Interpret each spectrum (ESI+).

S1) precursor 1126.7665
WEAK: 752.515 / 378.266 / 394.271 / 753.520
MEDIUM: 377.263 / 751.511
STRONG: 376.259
Unassigned. It comes off at 9.4 min.

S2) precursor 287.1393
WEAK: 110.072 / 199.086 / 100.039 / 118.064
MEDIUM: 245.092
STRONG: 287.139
Ion C16H19N2O3+, likely [M+H]+ of C16H18N2O3; structure open. It comes off at 9.1 min.
Peak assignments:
100.039 = C4H6NO2+
118.064 = C8H8N+
199.086 = C12H11N2O+
245.092 = C13H13N2O3+
287.139 = precursor

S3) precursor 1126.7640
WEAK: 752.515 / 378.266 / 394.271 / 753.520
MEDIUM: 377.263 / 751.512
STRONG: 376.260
No annotation. It comes off at 9.5 min.

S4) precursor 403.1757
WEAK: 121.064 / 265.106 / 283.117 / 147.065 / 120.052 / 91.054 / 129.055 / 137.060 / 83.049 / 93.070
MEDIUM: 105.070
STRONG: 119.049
Ion C22H27O7+, likely [M+H]+ of C22H26O7; structure open. It comes off at 9.1 min.
Peak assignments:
91.054 = C7H7+
105.070 = C8H9+
119.049 = C8H7O+
121.064 = C8H9O+
129.055 = C6H9O3+
137.060 = C8H9O2+
147.065 = C6H11O4+
265.106 = C14H17O5+
283.117 = C14H19O6+
Structure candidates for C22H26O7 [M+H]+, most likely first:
Cc1ccc(C2OC3COC(c4ccc(CO)cc4)OC3C(C(O)CO)O2)cc1 (in silico) (0.06)
Cc1ccc(C2OCC3OC(c4ccc(CO)cc4)OC(C(O)CO)C3O2)cc1 (in silico) (0.04)
Cc1ccc(C(=O)OCC(O)C(O)C(O)C2COC(c3ccc(C)cc3)O2)cc1 (in silico) (0.04)
something else (0.86)

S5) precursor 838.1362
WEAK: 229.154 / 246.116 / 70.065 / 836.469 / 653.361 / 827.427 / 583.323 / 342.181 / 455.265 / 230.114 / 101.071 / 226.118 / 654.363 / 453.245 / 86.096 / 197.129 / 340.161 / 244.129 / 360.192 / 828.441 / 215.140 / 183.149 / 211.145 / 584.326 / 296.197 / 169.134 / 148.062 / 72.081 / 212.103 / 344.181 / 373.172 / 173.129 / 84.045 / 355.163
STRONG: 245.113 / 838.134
Unknown. It comes off at 7.4 min.

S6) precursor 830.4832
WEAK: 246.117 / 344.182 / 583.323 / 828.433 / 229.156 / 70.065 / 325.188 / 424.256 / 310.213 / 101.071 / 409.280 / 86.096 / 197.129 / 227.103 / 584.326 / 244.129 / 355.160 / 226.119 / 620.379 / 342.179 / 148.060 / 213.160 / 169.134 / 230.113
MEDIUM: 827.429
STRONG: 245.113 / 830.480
Unknown. It comes off at 7.4 min.

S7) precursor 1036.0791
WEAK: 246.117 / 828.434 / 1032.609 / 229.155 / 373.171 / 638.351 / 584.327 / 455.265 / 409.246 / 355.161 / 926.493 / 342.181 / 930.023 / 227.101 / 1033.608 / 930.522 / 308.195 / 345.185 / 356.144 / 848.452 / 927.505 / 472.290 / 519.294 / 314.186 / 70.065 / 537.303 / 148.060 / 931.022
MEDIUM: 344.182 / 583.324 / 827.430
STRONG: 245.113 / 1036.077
Unknown. It comes off at 8.1 min.

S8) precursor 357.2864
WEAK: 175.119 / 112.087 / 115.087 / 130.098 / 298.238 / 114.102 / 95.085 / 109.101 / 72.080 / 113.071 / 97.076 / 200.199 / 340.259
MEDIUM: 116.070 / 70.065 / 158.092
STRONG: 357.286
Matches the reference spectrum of Arg-C12:0. Formula C18H36N4O3, ion [M+H]+, structure CCCCCCCCCCCC(=O)NC(CCCN=C(N)N)C(=O)O. Chain, branch and double-bond positions are not determined. It comes off at 8.8 min.
Peak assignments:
70.065 = C4H8N+
72.080 = C4H10N+
95.085 = C7H11+
97.076 = C5H9N2+
109.101 = C8H13+
112.087 = C5H10N3+
113.071 = C5H9N2O+
114.102 = C5H12N3+
115.087 = C5H11N2O+
116.070 = C5H10NO2+
130.098 = C5H12N3O+
158.092 = C6H12N3O2+
175.119 = C6H15N4O2+
298.238 = C17H32NO3+
340.259 = C18H34N3O3+
357.286 = precursor

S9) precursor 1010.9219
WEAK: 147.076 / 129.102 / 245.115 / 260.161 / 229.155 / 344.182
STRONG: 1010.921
Unknown. It comes off at 8.3 min.

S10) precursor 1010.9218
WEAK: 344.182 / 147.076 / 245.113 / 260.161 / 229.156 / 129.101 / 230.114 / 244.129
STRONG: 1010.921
No annotation. It comes off at 8.3 min.

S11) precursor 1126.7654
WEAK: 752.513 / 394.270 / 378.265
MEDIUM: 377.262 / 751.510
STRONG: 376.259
Unknown. It comes off at 9.5 min.

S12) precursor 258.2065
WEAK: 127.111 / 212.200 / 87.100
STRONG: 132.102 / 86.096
Ion C14H28NO3+, likely [M+H]+ of C14H27NO3; structure open. It comes off at 9.5 min.
Peak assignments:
86.096 = C5H12N+
127.111 = C8H15O+
132.102 = C6H14NO2+
212.200 = C13H26NO+
Structure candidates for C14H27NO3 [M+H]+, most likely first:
Leu-C8:0, CCCCCCCC(=O)NC(CC(C)C)C(=O)O (0.14)
3-methyl-2-(octanoylamino)pentanoic acid, CCCCCCCC(=O)NC(C(=O)O)C(C)CC (in silico) (0.06)
something else (0.80)

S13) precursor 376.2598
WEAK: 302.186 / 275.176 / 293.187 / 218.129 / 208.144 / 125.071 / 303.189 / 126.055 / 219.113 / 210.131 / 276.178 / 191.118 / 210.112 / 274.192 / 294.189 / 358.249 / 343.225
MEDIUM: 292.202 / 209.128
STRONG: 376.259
Composition C21H34N3O3+; not identified further. It comes off at 9.4 min.
Peak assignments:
125.071 = C6H9N2O+
126.055 = C6H8NO2+
191.118 = C11H15N2O+
208.144 = C11H18N3O+
209.128 = C11H17N2O2+
210.112 = C11H16NO3+
218.129 = C12H16N3O+
219.113 = C12H15N2O2+
274.192 = C16H24N3O+
275.176 = C16H23N2O2+
292.202 = C16H26N3O2+
293.187 = C19H23N3+•
302.186 = C17H24N3O2+
358.249 = C21H32N3O2+
376.259 = precursor

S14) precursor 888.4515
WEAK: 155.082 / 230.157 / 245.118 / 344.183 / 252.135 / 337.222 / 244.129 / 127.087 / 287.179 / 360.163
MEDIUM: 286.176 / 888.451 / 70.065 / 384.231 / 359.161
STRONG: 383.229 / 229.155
No confident match or formula. It comes off at 8.6 min.

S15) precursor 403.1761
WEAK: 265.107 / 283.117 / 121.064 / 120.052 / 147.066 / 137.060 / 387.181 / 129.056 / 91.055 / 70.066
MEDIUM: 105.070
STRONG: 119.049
Ion C22H27O7+, likely [M+H]+ of C22H26O7; structure open. It comes off at 9.1 min.
Peak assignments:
105.070 = C8H9+
119.049 = C8H7O+
121.064 = C8H9O+
137.060 = C8H9O2+
147.066 = C6H11O4+
265.107 = C14H17O5+
283.117 = C14H19O6+
Structure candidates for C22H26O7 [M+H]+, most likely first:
Cc1ccc(C2OC3COC(c4ccc(CO)cc4)OC3C(C(O)CO)O2)cc1 (in silico) (0.06)
Cc1ccc(C2OCC3OC(c4ccc(CO)cc4)OC(C(O)CO)C3O2)cc1 (in silico) (0.04)
Cc1ccc(C(=O)OCC(O)C(O)C(O)C2COC(c3ccc(C)cc3)O2)cc1 (in silico) (0.04)
something else (0.86)

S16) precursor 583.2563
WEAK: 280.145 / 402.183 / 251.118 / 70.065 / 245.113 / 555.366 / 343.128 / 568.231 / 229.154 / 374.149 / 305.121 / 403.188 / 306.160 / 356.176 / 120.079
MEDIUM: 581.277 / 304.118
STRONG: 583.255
No annotation. It comes off at 9.2 min.

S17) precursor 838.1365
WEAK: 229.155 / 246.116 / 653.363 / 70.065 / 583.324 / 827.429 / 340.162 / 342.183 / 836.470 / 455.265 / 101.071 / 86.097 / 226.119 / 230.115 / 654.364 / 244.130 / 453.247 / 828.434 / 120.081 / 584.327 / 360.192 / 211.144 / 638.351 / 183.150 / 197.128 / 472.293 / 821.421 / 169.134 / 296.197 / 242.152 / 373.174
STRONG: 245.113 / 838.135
Unknown. It comes off at 7.4 min.

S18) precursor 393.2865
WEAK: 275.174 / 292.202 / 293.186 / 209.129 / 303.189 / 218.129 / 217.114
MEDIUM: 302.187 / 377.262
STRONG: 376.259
Composition C21H37N4O3+; not identified further. It comes off at 9.4 min.
Peak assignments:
209.129 = C11H17N2O2+
275.174 = C16H23N2O2+
292.202 = C16H26N3O2+
293.186 = C16H25N2O3+
302.187 = C19H26O3+•
376.259 = C21H34N3O3+

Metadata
Sample origin: Burkholderia
MS platform: impact
Sample: genotype: wild type; extract: solid-phase extraction; strain: Burkholderia cenocepacia K56-2; medium: LB
Title: Burkholderia trimethoprim LB
